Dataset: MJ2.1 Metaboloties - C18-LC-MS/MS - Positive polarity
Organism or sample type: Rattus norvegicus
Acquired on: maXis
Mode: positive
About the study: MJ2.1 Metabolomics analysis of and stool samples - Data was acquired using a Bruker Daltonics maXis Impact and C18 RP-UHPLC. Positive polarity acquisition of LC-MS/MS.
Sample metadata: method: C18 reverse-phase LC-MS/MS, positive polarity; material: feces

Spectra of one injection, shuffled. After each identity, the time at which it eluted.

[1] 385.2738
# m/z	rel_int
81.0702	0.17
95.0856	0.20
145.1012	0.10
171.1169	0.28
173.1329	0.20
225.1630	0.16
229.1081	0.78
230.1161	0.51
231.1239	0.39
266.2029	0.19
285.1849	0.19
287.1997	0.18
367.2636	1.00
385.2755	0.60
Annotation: The ion is C25H37O3+. Likely class: Steroids and steroid derivatives. Estimated probability 1.00. Observed at 306 s.
Annotated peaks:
81.0702 C6H9+
95.0856 C7H11+
145.1012 C11H13+
171.1169 C13H15+
173.1329 C13H17+
225.1630 C17H21+
266.2029 C20H26+•
285.1849 C19H25O2+
287.1997 C19H27O2+ (loss of C6H10O)
367.2636 C25H35O2+ (loss of H2O)
385.2755 precursor

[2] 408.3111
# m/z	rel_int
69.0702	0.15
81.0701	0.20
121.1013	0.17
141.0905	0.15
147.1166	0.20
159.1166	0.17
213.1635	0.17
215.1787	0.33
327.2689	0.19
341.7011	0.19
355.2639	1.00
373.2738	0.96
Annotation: The ion is C24H42NO4+. Estimated probability 1.00. Observed at 312 s.
Annotated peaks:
69.0702 C5H9+
81.0701 C6H9+
121.1013 C9H13+
141.0905 C8H13O2+
147.1166 C11H15+
159.1166 C12H15+
213.1635 C16H21+
215.1787 C16H23+
327.2689 C23H35O+ (loss of CH7NO3)
355.2639 C24H35O2+ (loss of 2 H2O + NH3)
373.2738 C24H37O3+ (loss of H2O + NH3)

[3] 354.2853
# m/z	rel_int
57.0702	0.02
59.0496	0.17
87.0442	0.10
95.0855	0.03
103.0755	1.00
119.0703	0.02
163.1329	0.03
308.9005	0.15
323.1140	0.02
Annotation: Likely formula C17H36O6 ([M+NH4]+, ion C17H40NO6+). Estimated probability 0.93. Observed at 335 s.
Candidates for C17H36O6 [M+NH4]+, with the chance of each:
CCCCOCCOCCOCOCCOCCOCCCC: 0.42
not listed: 0.58
Annotated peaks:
59.0496 C3H7O+
87.0442 C4H7O2+
103.0755 C5H11O2+

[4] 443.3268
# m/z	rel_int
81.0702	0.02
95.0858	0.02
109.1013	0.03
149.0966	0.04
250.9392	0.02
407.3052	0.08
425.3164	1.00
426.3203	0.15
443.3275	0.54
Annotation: Formula only (level 4): C27H42N2O3, [M+H]+. Observed at 332 s.
Annotated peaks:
149.0966 C10H13O+
407.3052 C27H39N2O+ (loss of 2 H2O)
425.3164 C27H41N2O2+ (loss of H2O)
443.3275 precursor

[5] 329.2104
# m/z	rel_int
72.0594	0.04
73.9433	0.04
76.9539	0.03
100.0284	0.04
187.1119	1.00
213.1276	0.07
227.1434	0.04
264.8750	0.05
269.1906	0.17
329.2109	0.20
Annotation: Likely formula C21H28O3 ([M+H]+, ion C21H29O3+). Likely class: Prenol lipids. Estimated probability 0.97. Observed at 413 s.
Candidates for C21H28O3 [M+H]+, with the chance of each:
methyl 7-oxodehydroabietate, COC(=O)C1(C)CCCC2(C)c3ccc(C(C)C)cc3C(=O)CC12: 0.49
COC(=O)C1(C)CCCC2(C)c3cc(O)c(C(C)C)cc3C=CC12: 0.14
C=C(C)c1cc(O)cc2c1CCC1C(C)(C(=O)OC)CCCC21C: 0.06
not listed: 0.31
Annotated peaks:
187.1119 C13H15O+
213.1276 C15H17O+
269.1906 C19H25O+ (loss of C2H4O2)
329.2109 precursor

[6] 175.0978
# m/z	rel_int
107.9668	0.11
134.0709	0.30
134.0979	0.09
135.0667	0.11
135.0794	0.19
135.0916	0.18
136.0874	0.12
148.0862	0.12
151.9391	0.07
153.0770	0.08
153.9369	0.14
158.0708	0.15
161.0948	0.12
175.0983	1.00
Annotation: The ion is C9H11N4+. Estimated probability 0.91. Observed at 563 s.
Annotated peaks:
134.0709 C7H8N3+ (loss of C2H3N)
135.0667 C6H7N4+ (loss of C3H4)
135.0794 C7H9N3+•
135.0916 C8H11N2+ (loss of CN2)
136.0874 C7H10N3+ (loss of C2HN)
148.0862 C8H10N3+ (loss of HCN)
158.0708 C9H8N3+ (loss of NH3)
175.0983 precursor

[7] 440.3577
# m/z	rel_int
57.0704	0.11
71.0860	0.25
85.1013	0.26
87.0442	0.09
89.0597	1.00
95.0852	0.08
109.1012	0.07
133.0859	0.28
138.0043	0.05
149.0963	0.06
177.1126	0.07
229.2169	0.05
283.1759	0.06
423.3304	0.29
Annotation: Likely formula C22H46O7 ([M+NH4]+, ion C22H50NO7+). Likely class: Organooxygen compounds. Estimated probability 0.94. Observed at 372 s.
Candidates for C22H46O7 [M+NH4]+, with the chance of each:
CCCCCCCCCCOCCOCCOCCOCCOCCOCCO: 0.45
CC(C)CCCCCCCOCCOCCOCCOCCOCCOCCO: 0.06
not listed: 0.49
Annotated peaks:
57.0704 C4H9+
71.0860 C5H11+
85.1013 C6H13+
87.0442 C4H7O2+
89.0597 C4H9O2+
95.0852 C7H11+
109.1012 C8H13+
133.0859 C6H13O3+
149.0963 C10H13O+
177.1126 C8H17O4+
229.2169 C14H29O2+
283.1759 C12H27O7+
423.3304 C22H47O7+ (loss of NH3)

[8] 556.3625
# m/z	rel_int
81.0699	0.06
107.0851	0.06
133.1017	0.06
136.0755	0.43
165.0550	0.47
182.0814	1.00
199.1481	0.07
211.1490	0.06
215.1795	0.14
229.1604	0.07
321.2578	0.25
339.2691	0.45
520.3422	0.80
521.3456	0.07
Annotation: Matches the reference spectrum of Tyr-DCA. Formula C33H49NO6, ion [M+H]+, structure CC(CCC(=O)NC(Cc1ccc(O)cc1)C(=O)O)C1CCC2C3CCC4CC(O)CCC4(C)C3CC(O)C12C. Ambiguous: Tyr-CDCA (CC(CCC(=O)NC(Cc1ccc(O)cc1)C(=O)O)C1CCC2C3C(O)CC4CC(O)CCC4(C)C3CCC12C) fits too. Observed at 323 s.
Annotated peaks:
81.0699 C6H9+
107.0851 C8H11+
133.1017 C10H13+
136.0755 C8H10NO+
165.0550 C9H9O3+
182.0814 C9H12NO3+
199.1481 C15H19+
211.1490 C16H19+
215.1795 C16H23+
321.2578 C24H33+
339.2691 C24H35O+
520.3422 C33H46NO4+ (loss of 2 H2O)

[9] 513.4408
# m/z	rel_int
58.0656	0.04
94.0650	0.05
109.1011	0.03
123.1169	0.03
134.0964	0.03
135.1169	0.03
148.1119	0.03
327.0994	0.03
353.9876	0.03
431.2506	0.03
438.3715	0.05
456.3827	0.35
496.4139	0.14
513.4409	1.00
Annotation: Formula C33H56N2O2 ([M+H]+), rings plus double bonds: 7. No structure assigned. Observed at 306 s.
Annotated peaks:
58.0656 C3H8N+
94.0650 C6H8N+
109.1011 C8H13+
123.1169 C9H15+
134.0964 C9H12N+
135.1169 C10H15+
148.1119 C10H14N+
438.3715 C30H48NO+ (loss of C3H9NO)
456.3827 C30H50NO2+ (loss of C3H7N)
496.4139 C33H54NO2+ (loss of NH3)
513.4409 precursor

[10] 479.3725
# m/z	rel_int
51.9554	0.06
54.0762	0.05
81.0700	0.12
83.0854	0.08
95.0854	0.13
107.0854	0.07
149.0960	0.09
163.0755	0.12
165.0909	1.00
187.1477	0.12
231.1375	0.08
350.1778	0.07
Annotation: Likely formula C29H50O5 ([M+H]+, ion C29H51O5+). Likely class: Prenol lipids. Estimated probability 0.75. Observed at 393 s.
Candidates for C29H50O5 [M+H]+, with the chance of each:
Cc1c(C)c2c(c(C)c1O)CCC(C)(CCCC(CO)CCCC(CO)CCCC(C)CO)O2: 0.13
CCC(O)C(O)CCC(C)(O)CCCC(C)CCCC1(C)CCc2c(C)c(O)c(C)c(C)c2O1: 0.06
Cc1c(C)c2c(c(C)c1O)CCC(C)(CCCC(C)CCCC(C)(O)CCC(O)C(C)(C)O)O2: 0.05
not listed: 0.76
Annotated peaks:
81.0700 C6H9+
83.0854 C6H11+
95.0854 C7H11+
107.0854 C8H11+
149.0960 C10H13O+
163.0755 C10H11O2+
165.0909 C10H13O2+
187.1477 C14H19+
231.1375 C15H19O2+

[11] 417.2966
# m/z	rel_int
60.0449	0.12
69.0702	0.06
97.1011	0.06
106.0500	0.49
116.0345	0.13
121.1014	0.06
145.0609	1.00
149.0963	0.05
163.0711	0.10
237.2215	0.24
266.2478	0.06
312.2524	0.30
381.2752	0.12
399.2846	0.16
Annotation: Likely formula C21H40N2O6 ([M+H]+, ion C21H41N2O6+). Likely class: Carboxylic acids and derivatives. Estimated probability 0.97. Observed at 358 s.
Candidates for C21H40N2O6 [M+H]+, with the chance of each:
CCCCCCCCCCCCCC(O)CC(=O)NCC(=O)NC(CO)C(=O)O (in silico): 0.15
CC(C)CCCCCCCCCCC(O)CC(=O)NCC(=O)NC(CO)C(=O)O (in silico): 0.06
not listed: 0.79
Annotated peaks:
60.0449 C2H6NO+
69.0702 C5H9+
97.1011 C7H13+
106.0500 C3H8NO3+
116.0345 C4H6NO3+
121.1014 C9H13+
145.0609 C5H9N2O3+
149.0963 C10H13O+
163.0711 C5H11N2O4+
237.2215 C16H29O+
266.2478 C17H32NO+
312.2524 C18H34NO3+
381.2752 C21H37N2O4+ (loss of 2 H2O)
399.2846 C21H39N2O5+ (loss of H2O)

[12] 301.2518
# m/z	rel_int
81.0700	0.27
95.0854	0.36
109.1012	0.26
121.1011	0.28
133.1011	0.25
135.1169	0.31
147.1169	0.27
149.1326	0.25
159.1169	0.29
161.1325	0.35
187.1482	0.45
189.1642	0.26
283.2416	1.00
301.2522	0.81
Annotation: The ion is C21H33O+. Likely class: Steroids and steroid derivatives. Estimated probability 1.00. Observed at 305 s.
Annotated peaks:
81.0700 C6H9+
95.0854 C7H11+
109.1012 C8H13+
121.1011 C9H13+
133.1011 C10H13+
135.1169 C10H15+
147.1169 C11H15+
149.1326 C11H17+
159.1169 C12H15+
161.1325 C12H17+
187.1482 C14H19+
189.1642 C14H21+
283.2416 C21H31+ (loss of H2O)
301.2522 precursor

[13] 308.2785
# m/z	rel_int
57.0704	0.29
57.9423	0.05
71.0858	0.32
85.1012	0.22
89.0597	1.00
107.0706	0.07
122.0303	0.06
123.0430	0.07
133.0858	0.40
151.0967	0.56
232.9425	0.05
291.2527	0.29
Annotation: Likely formula C16H34O4 ([M+NH4]+, ion C16H38NO4+). Likely class: Organooxygen compounds. Estimated probability 0.97. Observed at 372 s.
Candidates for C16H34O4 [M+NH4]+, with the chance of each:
2-[2-(2-decoxyethoxy)ethoxy]ethanol, CCCCCCCCCCOCCOCCOCCO: 0.49
2-[2-[2-(8-methylnonoxy)ethoxy]ethoxy]ethanol, CC(C)CCCCCCCOCCOCCOCCO: 0.14
2-[2-[2-(3-methylnonoxy)ethoxy]ethoxy]ethanol, CCCCCCC(C)CCOCCOCCOCCO: 0.06
2-[2-[2-(7-methylnonoxy)ethoxy]ethoxy]ethanol, CCC(C)CCCCCCOCCOCCOCCO: 0.04
not listed: 0.27
Annotated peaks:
57.0704 C4H9+
71.0858 C5H11+
85.1012 C6H13+
107.0706 C4H11O3+
151.0967 C6H15O4+
291.2527 C16H35O4+ (loss of NH3)

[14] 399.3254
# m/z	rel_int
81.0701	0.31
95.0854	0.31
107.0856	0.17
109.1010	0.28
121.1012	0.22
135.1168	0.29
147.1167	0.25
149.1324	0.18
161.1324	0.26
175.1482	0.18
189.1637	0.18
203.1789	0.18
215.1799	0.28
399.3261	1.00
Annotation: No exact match. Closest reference: ChenoDeoxyCholic acid, CC(CCC(=O)O)C1CCC2C3C(O)CC4CC(O)CCC4(C)C3CCC12C ([M+H-2H2O]+ 357.2788), shifted by +42.0470 (+C3H6). Ion formula C27H43O2+. The formula is firmer than the structure. Observed at 393 s.
Annotated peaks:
81.0701 C6H9+
95.0854 C7H11+
107.0856 C8H11+
109.1010 C8H13+
121.1012 C9H13+
135.1168 C10H15+
147.1167 C11H15+
149.1324 C11H17+
161.1324 C12H17+
175.1482 C13H19+
189.1637 C14H21+
203.1789 C15H23+
215.1799 C16H23+
399.3261 precursor

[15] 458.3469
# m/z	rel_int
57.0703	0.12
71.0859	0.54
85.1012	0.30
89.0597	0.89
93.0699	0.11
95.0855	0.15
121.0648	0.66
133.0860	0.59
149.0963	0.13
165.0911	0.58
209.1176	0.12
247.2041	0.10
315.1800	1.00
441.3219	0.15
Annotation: The ion is C25H48NO6+. Likely class: Benzene and substituted derivatives. Estimated probability 1.00. Observed at 407 s.
Annotated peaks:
57.0703 C4H9+
71.0859 C5H11+
85.1012 C6H13+
93.0699 C7H9+
95.0855 C7H11+
121.0648 C8H9O+
149.0963 C10H13O+
165.0911 C10H13O2+
209.1176 C12H17O3+
315.1800 C16H27O6+
441.3219 C25H45O6+ (loss of NH3)

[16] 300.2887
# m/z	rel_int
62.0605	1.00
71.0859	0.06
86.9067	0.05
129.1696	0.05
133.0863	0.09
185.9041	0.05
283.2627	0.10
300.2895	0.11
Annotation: NAE 16:0, C18H37NO2, [M+H]+; N-acylethanolamine by its class-specific fragments. The spectrum gives chain length, not branching or attachment site. Observed at 431 s.
Annotated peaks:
62.0605 C2H8NO+
71.0859 C5H11+
283.2627 C18H35O2+ (loss of NH3)
300.2895 precursor

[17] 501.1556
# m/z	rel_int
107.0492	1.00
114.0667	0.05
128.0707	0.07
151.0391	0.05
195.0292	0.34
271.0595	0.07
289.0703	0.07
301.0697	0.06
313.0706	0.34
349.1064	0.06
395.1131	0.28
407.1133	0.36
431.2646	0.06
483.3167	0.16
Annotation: Likely formula C29H24O8 ([M+H]+, ion C29H25O8+). Likely class: Diarylheptanoids. Estimated probability 0.94. Observed at 316 s.
Candidates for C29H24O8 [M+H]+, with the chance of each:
gericudranin D, O=C1c2c(O)c(Cc3ccc(O)cc3)c(O)c(Cc3ccc(O)cc3)c2OC(c2ccc(O)cc2)C1O: 0.13
not listed: 0.87
Annotated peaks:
107.0492 C7H7O+
151.0391 C8H7O3+
195.0292 C9H7O5+
271.0595 C15H11O5+
289.0703 C15H13O6+
301.0697 C16H13O6+
313.0706 C17H13O6+
349.1064 C21H17O5+
395.1131 C22H19O7+
407.1133 C23H19O7+ (loss of C6H6O)

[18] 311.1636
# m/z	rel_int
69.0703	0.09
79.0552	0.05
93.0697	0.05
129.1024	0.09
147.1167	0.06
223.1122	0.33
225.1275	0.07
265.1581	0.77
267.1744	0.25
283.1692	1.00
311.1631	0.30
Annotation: The ion is C20H23O3+. Estimated probability 0.97. Observed at 374 s.
Annotated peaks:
69.0703 C5H9+
79.0552 C6H7+
93.0697 C7H9+
147.1167 C11H15+
223.1122 C16H15O+ (loss of C4H8O2)
225.1275 C16H17O+ (loss of C4H6O2)
265.1581 C19H21O+ (loss of CH2O2)
267.1744 C19H23O+ (loss of CO2)
283.1692 C19H23O2+ (loss of CO)
311.1631 precursor

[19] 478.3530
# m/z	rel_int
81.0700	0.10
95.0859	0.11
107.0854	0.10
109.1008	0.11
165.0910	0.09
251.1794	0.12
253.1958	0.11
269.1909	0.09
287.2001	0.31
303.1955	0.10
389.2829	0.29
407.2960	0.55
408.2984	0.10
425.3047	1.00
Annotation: Likely formula C28H44O5 ([M+NH4]+, ion C28H48NO5+). Likely class: Steroids and steroid derivatives. Estimated probability 0.94. Observed at 336 s.
Annotated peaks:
81.0700 C6H9+
95.0859 C7H11+
107.0854 C8H11+
109.1008 C8H13+
165.0910 C10H13O2+
251.1794 C19H23+
253.1958 C19H25+
287.2001 C19H27O2+
303.1955 C19H27O3+
389.2829 C28H37O+ (loss of H11NO4)
407.2960 C28H39O2+ (loss of H9NO3)
425.3047 C28H41O3+ (loss of 2 H2O + NH3)

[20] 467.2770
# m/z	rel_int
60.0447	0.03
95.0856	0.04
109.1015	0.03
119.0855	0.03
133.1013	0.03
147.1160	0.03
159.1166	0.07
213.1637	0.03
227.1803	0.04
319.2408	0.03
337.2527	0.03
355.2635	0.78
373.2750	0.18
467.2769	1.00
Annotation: The ion is C27H40NaO5+. Another ion of the same compound would help confirm this. Estimated probability 0.93. Observed at 295 s.
Annotated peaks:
95.0856 C7H11+
109.1015 C8H13+
159.1166 C12H15+
213.1637 C16H21+
227.1803 C17H23+
337.2527 C24H33O+
355.2635 C24H35O2+
373.2750 C24H37O3+ (loss of C3H3NaO2)
467.2769 precursor

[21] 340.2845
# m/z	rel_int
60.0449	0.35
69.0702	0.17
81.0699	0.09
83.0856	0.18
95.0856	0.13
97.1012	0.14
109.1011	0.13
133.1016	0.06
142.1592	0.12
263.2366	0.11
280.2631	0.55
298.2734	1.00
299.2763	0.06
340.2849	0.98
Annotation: Likely formula C20H37NO3 ([M+H]+, ion C20H38NO3+). Likely class: Fatty Acyls. Estimated probability 0.80. Observed at 427 s.
Annotated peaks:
60.0449 C2H6NO+
69.0702 C5H9+
81.0699 C6H9+
83.0856 C6H11+
95.0856 C7H11+
97.1012 C7H13+
109.1011 C8H13+
133.1016 C10H13+
142.1592 C9H20N+
263.2366 C18H31O+ (loss of C2H7NO2)
280.2631 C18H34NO+ (loss of C2H4O2)
298.2734 C18H36NO2+ (loss of C2H2O)
340.2849 precursor
